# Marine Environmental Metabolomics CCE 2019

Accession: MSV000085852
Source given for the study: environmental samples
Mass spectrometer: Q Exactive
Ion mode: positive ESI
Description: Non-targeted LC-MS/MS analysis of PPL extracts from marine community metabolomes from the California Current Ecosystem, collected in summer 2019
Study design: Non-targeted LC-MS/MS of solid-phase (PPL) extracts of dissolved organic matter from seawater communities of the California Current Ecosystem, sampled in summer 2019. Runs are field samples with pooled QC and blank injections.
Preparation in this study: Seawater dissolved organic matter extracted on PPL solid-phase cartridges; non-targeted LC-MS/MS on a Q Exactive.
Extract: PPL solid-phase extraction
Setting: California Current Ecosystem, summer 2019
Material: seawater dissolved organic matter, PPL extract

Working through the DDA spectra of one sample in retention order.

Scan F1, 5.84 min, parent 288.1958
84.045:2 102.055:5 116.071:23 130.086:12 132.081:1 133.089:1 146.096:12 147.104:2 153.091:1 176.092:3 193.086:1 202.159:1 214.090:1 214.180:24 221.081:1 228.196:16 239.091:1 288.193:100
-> No annotation.

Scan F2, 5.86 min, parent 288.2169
84.045:9[C4H6NO+] 102.055:19[C4H8NO2+] 116.071:97[C5H10NO2+] 130.086:53[C6H12NO2+] 132.081:6[C9H10N+] 133.089:11 146.096:100[C10H12N+] 147.104:18[C10H13N+•] 176.092:11[C7H14NO4+] 214.180:95[C12H24NO2+ (loss of C3H6O2)] 228.196:68[C13H26NO2+ (loss of C2H4O2)]
-> The ion is C15H30NO4+.

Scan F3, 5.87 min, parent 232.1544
95.086:7[C7H11+] 97.065:17[C6H9O+] 101.097:20[C6H13O+] 113.096:8[C7H13O+] 129.091:100[C7H13O2+] 155.107:55[C9H15O2+ (loss of C2H7NO2)] 157.086:17[C8H13O3+ (loss of C3H9NO)] 165.091:4[C10H13O2+ (loss of CH9NO2)] 172.076:4 172.170:3 197.117:6[C11H17O3+ (loss of H2O + NH3)] 200.071:3 215.128:24[C11H19O4+ (loss of NH3)]
-> The ion is C11H22NO4+.

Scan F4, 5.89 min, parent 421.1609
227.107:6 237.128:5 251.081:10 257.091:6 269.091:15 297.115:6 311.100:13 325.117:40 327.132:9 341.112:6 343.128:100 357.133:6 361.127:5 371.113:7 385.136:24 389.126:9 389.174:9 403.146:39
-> No annotation.

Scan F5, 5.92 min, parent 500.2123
95.050:50[C6H7O+] 285.113:59 299.128:51 313.107:53 327.123:67 341.139:55[C20H21O5+] 345.134:61 355.118:63[C20H19O6+] 359.150:52[C20H23O6+] 373.129:65[C20H21O7+] 387.144:96[C21H23O7+] 391.140:65[C20H23O8+] 405.159:94 415.135:64 433.151:100[C22H25O9+ (loss of CH9NO2)] 447.160:74 451.167:85 465.177:97[C23H29O10+ (loss of H2O + NH3)]
-> The ion is C23H34NO11+.

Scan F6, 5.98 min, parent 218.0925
93.070:6[C7H9+] 95.050:5[C6H7O+] 95.086:4 103.055:50[C8H7+] 104.050:5[C7H6N+] 121.065:8[C8H9O+ (loss of C3H3N3O)] 123.081:4 130.065:11[C9H8N+ (loss of C2H4N2O2)] 141.091:6 151.076:3 155.107:3 158.071:100[C9H8N3+ (loss of C2H4O2)] 160.087:11[C9H10N3+ (loss of C2H2O2)] 169.086:3 187.096:2 190.086:3 204.077:75[C10H10N3O2+ (loss of CH2)] 218.093:90[C11H12N3O2+ (precursor)]
-> C11H12N3O2+; most likely C11H11N3O2 as [M+H]+. No structure assigned. Likely class: Diazanaphthalenes.
Possible structures for C11H11N3O2 [M+H]+ (probability): COC(=O)c1nnc2cc(C)c(C)cc2n1 (in silico): 0.14; other: 0.86

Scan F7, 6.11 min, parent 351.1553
185.096:5[C13H13O+] 203.082:6[C11H11N2O2+] 217.098:16[C12H13N2O2+] 227.082:6 227.107:5[C15H15O2+] 231.100:5 241.097:14[C14H13N2O2+] 242.081:5[C14H12NO3+] 245.092:100[C13H13N2O3+] 245.116:6 259.107:12[C11H17NO6+•] 270.076:5[C15H12NO4+ (loss of C2H11NO2)] 273.120:11 287.102:29[C15H15N2O4+ (loss of C2H8O2)] 291.134:22[C15H19N2O4+ (loss of C2H4O2)] 319.129:37[C16H19N2O5+ (loss of CH4O)] 333.170:5 351.153:40[C17H23N2O6+ (precursor)]
-> The ion is C17H23N2O6+.

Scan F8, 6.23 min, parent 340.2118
79.055:23[C6H7+] 80.050:16[C5H6N+] 81.070:16[C6H9+] 91.055:36[C7H7+] 93.070:22[C7H9+] 105.070:24[C8H9+] 107.050:17[C7H7O+] 117.070:23[C9H9+] 119.086:23[C9H11+] 129.070:16[C10H9+] 131.086:32[C10H11+] 133.101:16[C10H13+] 145.101:19[C11H13+] 286.180:22[C18H24NO2+ (loss of 3 H2O)] 304.191:48[C18H26NO3+ (loss of 2 H2O)] 305.138:17 322.201:100[C18H28NO4+ (loss of H2O)] 340.211:29[C18H30NO5+ (precursor)]
-> The ion is C18H30NO5+.

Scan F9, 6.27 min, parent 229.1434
83.086:30[C6H11+] 93.070:32[C7H9+] 95.086:13[C7H11+] 97.065:22[C6H9O+] 109.101:11[C8H13+] 111.081:100[C7H11O+] 119.086:53[C9H11+] 121.065:14[C8H9O+] 133.101:36[C10H13+ (loss of C2H8O4)] 137.096:40[C9H13O+ (loss of C3H8O3)] 139.075:66[C8H11O2+ (loss of C4H10O2)] 143.107:26[C8H15O2+ (loss of C4H6O2)] 151.112:17[C10H15O+ (loss of C2H6O3)] 153.091:15[C9H13O2+ (loss of C3H8O2)] 155.107:42[C9H15O2+ (loss of C3H6O2)] 161.096:71[C11H13O+ (loss of CH8O3)] 171.102:94[C9H15O3+ (loss of C3H6O)] 179.107:38[C11H15O2+ (loss of CH6O2)]
-> C12H21O4+; most likely C12H20O4 as [M+H]+. No structure assigned.

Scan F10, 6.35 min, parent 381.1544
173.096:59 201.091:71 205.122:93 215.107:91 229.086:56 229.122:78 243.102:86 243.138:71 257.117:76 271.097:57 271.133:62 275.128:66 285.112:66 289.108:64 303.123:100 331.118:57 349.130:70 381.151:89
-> Not annotated.

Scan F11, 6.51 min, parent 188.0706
128.050:5[C9H6N+ (loss of C2H4O2)] 146.060:100[C9H8NO+ (loss of C2H2O)] 160.076:5[C10H10NO+ (loss of CO)] 174.055:40[C10H8NO2+ (loss of CH2)] 188.071:92[C11H10NO2+ (precursor)]
-> The ion is C11H10NO2+.

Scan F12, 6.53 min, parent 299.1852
95.086:17[C7H11+] 97.065:28[C6H9O+] 101.060:16[C5H9O2+] 113.096:33[C7H13O+] 129.055:100[C6H9O3+] 133.101:16[C10H13+] 135.117:18[C10H15+] 137.096:71[C9H13O+] 147.117:14[C11H15+] 149.096:24[C10H13O+] 155.107:77[C9H15O2+] 185.133:15[C14H17+] 189.127:27[C13H17O+] 203.143:22[C14H19O+ (loss of C2H8O4)] 231.138:51[C15H19O2+ (loss of CH8O3)] 249.148:30[C15H21O3+ (loss of CH6O2)] 263.164:33[C16H23O3+ (loss of 2 H2O)] 281.175:58[C16H25O4+ (loss of H2O)]
-> The ion is C16H27O5+.

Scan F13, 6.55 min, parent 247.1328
83.050:12[C5H7O+] 91.055:5[C7H7+] 109.029:76[C6H5O2+] 117.070:3 119.086:14[C9H11+] 132.057:3 145.101:3 147.081:26[C10H11O+] 155.070:3 159.081:3 159.117:3 163.075:11[C10H11O2+ (loss of C5H8O)] 165.091:6[C10H13O2+ (loss of C5H6O)] 187.075:3 187.111:4 191.070:100[C11H11O3+ (loss of C4H8)] 201.128:3 247.132:39[C15H19O3+ (precursor)]
-> The ion is C15H19O3+.

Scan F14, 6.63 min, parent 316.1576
79.055:30[C6H7+] 81.071:11[C6H9+] 93.034:5[C6H5O+] 93.070:44[C7H9+] 102.055:4 105.070:4 107.086:8[C8H11+] 113.060:4[C6H9O2+] 121.101:100[C9H13+] 131.086:4 149.096:16[C10H13O+] 181.122:8[C11H17O2+] 214.159:4[C15H20N+] 221.117:5[C13H17O3+ (loss of C2H9NOS)] 229.183:7 267.123:4 281.139:5 316.157:4[C15H26NO4S+ (precursor)]
-> The ion is C15H26NO4S+.

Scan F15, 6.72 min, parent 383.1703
157.101:51[C12H13+] 161.096:47[C11H13O+] 185.096:53[C13H13O+] 189.091:54[C12H13O2+] 199.112:56[C14H15O+] 203.107:59[C13H15O2+] 213.091:54 217.122:69[C14H17O2+] 227.107:74 231.101:71[C14H15O3+] 245.117:100[C15H17O3+] 259.133:63[C16H19O3+] 273.112:87[C16H17O4+] 287.128:74[C17H19O4+ (loss of C2H8O4)] 291.125:63[C16H19O5+ (loss of C3H8O3)] 305.139:100[C17H21O5+ (loss of C2H6O3)] 333.134:68[C18H21O6+ (loss of CH6O2)] 351.144:73[C18H23O7+ (loss of CH4O)]
-> The ion is C19H27O8+.

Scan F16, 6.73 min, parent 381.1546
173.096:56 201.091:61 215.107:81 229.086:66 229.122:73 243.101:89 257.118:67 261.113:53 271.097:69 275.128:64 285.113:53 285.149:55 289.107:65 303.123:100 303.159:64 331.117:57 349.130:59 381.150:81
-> No confident match or formula.

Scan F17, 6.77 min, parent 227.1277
85.029:76[C4H5O2+] 93.070:15[C7H9+] 107.086:46[C8H11+] 109.065:32[C7H9O+] 111.081:30[C7H11O+] 121.101:17[C9H13+] 131.086:16[C10H11+ (loss of C2H8O4)] 135.081:100[C9H11O+ (loss of C3H8O3)] 137.060:17[C8H9O2+ (loss of C4H10O2)] 141.091:22 149.096:82[C10H13O+ (loss of C2H6O3)] 153.091:21[C9H13O2+ (loss of C3H6O2)] 163.075:57 167.107:37[C10H15O2+ (loss of C2H4O2)] 169.086:20[C9H13O3+ (loss of C3H6O)] 177.091:46[C11H13O2+ (loss of CH6O2)] 195.102:51[C11H15O3+ (loss of CH4O)] 227.127:18[C12H19O4+ (precursor)]
-> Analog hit: Methyl jasmonate | CCC=CCC1C(=O)CCC1CC(=O)OC | [M+H]+ | delta +1.9793 | +O -CH2. Ion C12H19O4+, neutral C12H18O4. The scaffold is a hypothesis.

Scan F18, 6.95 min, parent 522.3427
81.034:2 81.071:3[C6H9+] 82.066:2 91.055:2 93.070:4[C7H9+] 95.050:2 95.086:2 105.070:2 107.086:2 109.065:3[C7H9O+] 110.097:56[C7H12N+] 135.080:2 150.128:2 416.316:7[C26H42NO3+] 434.327:15[C26H44NO4+ (loss of C3H4O3)] 486.321:4[C29H44NO5+ (loss of 2 H2O)] 504.332:18[C29H46NO6+ (loss of H2O)] 522.343:100[C29H48NO7+ (precursor)]
-> The ion is C29H48NO7+.

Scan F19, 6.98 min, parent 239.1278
93.070:9[C7H9+] 95.050:13[C6H7O+] 101.060:13 105.070:9[C8H9+] 107.086:6[C8H11+] 119.086:10[C9H11+] 123.044:28[C7H7O2+] 123.081:13[C8H11O+] 133.101:12[C10H13+] 147.081:7[C10H11O+ (loss of C3H8O3)] 161.096:35[C11H13O+ (loss of C2H6O3)] 165.091:14[C10H13O2+ (loss of C3H6O2)] 179.071:10[C10H11O3+ (loss of C3H8O)] 179.107:62[C11H15O2+ (loss of C2H4O2)] 189.091:6[C12H13O2+ (loss of CH6O2)] 207.102:78[C12H15O3+ (loss of CH4O)] 221.117:6[C13H17O3+ (loss of H2O)] 239.128:100[C13H19O4+ (precursor)]
-> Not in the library, but it fragments like Methyl jasmonate (CCC=CCC1C(=O)CCC1CC(=O)OC) offset by +13.9793 = +O -H2. That gives C13H18O4 ([M+H]+). Suggests CH2 oxidized to a carbonyl. The formula is firmer than the structure.

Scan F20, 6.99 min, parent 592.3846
95.050:2 122.097:8[C8H12N+] 125.060:2 140.107:84[C8H14NO+] 141.055:2 514.356:2 532.364:5[C31H50NO6+ (loss of C2H4O2)] 574.374:10[C33H52NO7+ (loss of H2O)] 592.385:100[C33H54NO8+ (precursor)]
-> The ion is C33H54NO8+.

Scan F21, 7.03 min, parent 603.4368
81.071:1 93.070:1[C7H9+] 96.081:2[C6H10N+] 107.086:1[C8H11+] 119.086:1[C9H11+] 133.101:2[C10H13+] 140.107:3[C8H14NO+] 153.116:2 166.123:1[C10H16NO+] 246.222:15[C17H28N+] 262.217:1 264.232:23[C17H30NO+] 508.378:3 526.388:4 549.406:1[C35H53N2O3+ (loss of 3 H2O)] 567.416:10[C35H55N2O4+ (loss of 2 H2O)] 585.426:30[C35H57N2O5+ (loss of H2O)] 603.437:100[C35H59N2O6+ (precursor)]
-> The ion is C35H59N2O6+.

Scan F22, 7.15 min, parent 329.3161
111.117:2[C8H15+] 128.144:13[C8H18N+] 142.159:38[C9H20N+] 146.154:3[C8H20NO+] 159.081:1 170.154:28[C10H20NO+] 173.096:1 177.091:2 188.165:5[C10H22NO2+] 191.107:1 200.164:1 205.086:2 219.101:2 233.081:2 237.110:1 265.106:1 311.306:1 329.316:100[C19H41N2O2+ (precursor)]
-> C19H41N2O2+; most likely C19H40N2O2 as [M+H]+. No structure assigned.

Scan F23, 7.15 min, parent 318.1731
79.055:4 81.071:73[C6H9+] 86.990:8[C3H3OS+] 95.050:6[C6H7O+] 102.055:4[C4H8NO2+] 107.086:4 109.102:13[C8H13+] 119.016:23[C4H7O2S+] 123.117:100[C9H15+] 133.101:8[C10H13+] 151.112:18[C10H15O+] 180.074:4 181.104:7[C11H17S+] 183.138:53[C11H19O2+] 226.115:5 254.110:6 301.147:13[C15H25O4S+ (loss of NH3)] 318.172:6[C15H28NO4S+ (precursor)]
-> The ion is C15H28NO4S+. Likely class: Carboxylic acids and derivatives.

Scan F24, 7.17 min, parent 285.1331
105.070:14[C8H9+] 119.086:14[C9H11+] 133.065:10[C9H9O+] 135.081:11[C9H11O+] 147.080:23[C10H11O+] 149.096:15[C10H13O+] 151.075:27[C9H11O2+] 161.060:12 165.091:21[C10H13O2+] 175.076:24[C11H11O2+] 179.070:92[C10H11O3+] 193.086:49[C11H13O3+ (loss of C3H8O3)] 203.070:10[C12H11O3+ (loss of C2H10O3)] 207.102:19[C12H15O3+ (loss of C2H6O3)] 221.081:48[C12H13O4+ (loss of C2H8O2)] 225.112:100[C12H17O4+ (loss of C2H4O2)] 239.091:21[C12H15O5+ (loss of C2H6O)] 253.107:72[C13H17O5+ (loss of CH4O)]
-> C14H21O6+; most likely C14H20O6 as [M+H]+. No structure assigned.

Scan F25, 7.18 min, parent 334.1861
105.070:4 135.080:3 147.081:4[C10H11O+] 149.096:4[C10H13O+] 151.075:8[C9H11O2+] 165.091:4[C10H13O2+] 175.075:4[C11H11O2+] 179.070:43[C10H11O3+] 193.086:15 207.102:6[C12H15O3+] 211.096:3 221.081:20[C12H13O4+] 225.112:43[C12H17O4+] 235.096:3 239.091:14[C12H15O5+ (loss of C3H13NO2)] 253.107:100[C13H17O5+ (loss of C2H11NO2)] 271.117:4 285.133:10[C14H21O6+ (loss of CH7NO)]
-> C15H28NO7+; most likely C15H24O7 as [M+NH4]+. No structure assigned.

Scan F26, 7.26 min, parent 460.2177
231.102:61[C14H15O3+] 245.117:51[C15H17O3+] 259.097:57 273.112:71 287.128:54 291.123:51 301.107:58 305.139:59 315.123:57[C18H19O5+] 319.118:54 333.134:95[C18H21O6+] 347.149:51[C19H23O6+] 351.144:70[C18H23O7+] 361.128:66[C19H21O7+ (loss of C2H13NO3)] 365.160:64[C19H25O7+ (loss of C2H9NO3)] 379.139:61[C19H23O8+ (loss of C2H11NO2)] 393.156:100[C20H25O8+ (loss of CH9NO2)] 411.171:74
-> C21H34NO10+; most likely C21H30O10 as [M+NH4]+. No structure assigned.

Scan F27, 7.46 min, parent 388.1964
173.096:64[C12H13O+] 191.107:43[C12H15O2+] 201.091:49[C13H13O2+] 205.122:56[C13H17O2+] 215.107:47 219.102:88 233.117:83 247.096:46 261.113:87[C15H17O4+] 275.128:38[C16H19O4+] 279.123:85[C15H19O5+] 289.107:47[C16H17O5+ (loss of C2H13NO3)] 293.139:95[C16H21O5+ (loss of C2H9NO3)] 307.118:59[C16H19O6+ (loss of C2H11NO2)] 311.149:46[C16H23O6+ (loss of C2H7NO2)] 321.134:82[C17H21O6+ (loss of CH9NO2)] 339.144:100[C17H23O7+ (loss of CH7NO)] 353.160:55[C18H25O7+ (loss of H2O + NH3)]
-> C18H30NO8+; most likely C18H26O8 as [M+NH4]+. No structure assigned.

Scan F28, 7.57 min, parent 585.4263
96.081:2[C6H10N+] 107.086:1 119.086:1 122.097:1 124.112:1 136.112:1 246.222:48[C17H28N+] 264.231:2 508.379:2 549.405:2 567.416:27[C35H55N2O4+ (loss of H2O)] 585.427:100[C35H57N2O5+ (precursor)]
-> The ion is C35H57N2O5+.

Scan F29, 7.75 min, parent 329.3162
111.117:2 128.144:17[C8H18N+] 142.159:33[C9H20N+] 146.154:2[C8H20NO+] 159.081:3 163.075:2 168.102:3 170.154:52[C10H20NO+] 173.096:2 177.091:3 188.165:6[C10H22NO2+] 191.107:3 195.101:2 205.086:3 219.101:3 237.109:2 311.305:2 329.316:100[C19H41N2O2+ (precursor)]
-> C19H41N2O2+; most likely C19H40N2O2 as [M+H]+. No structure assigned.
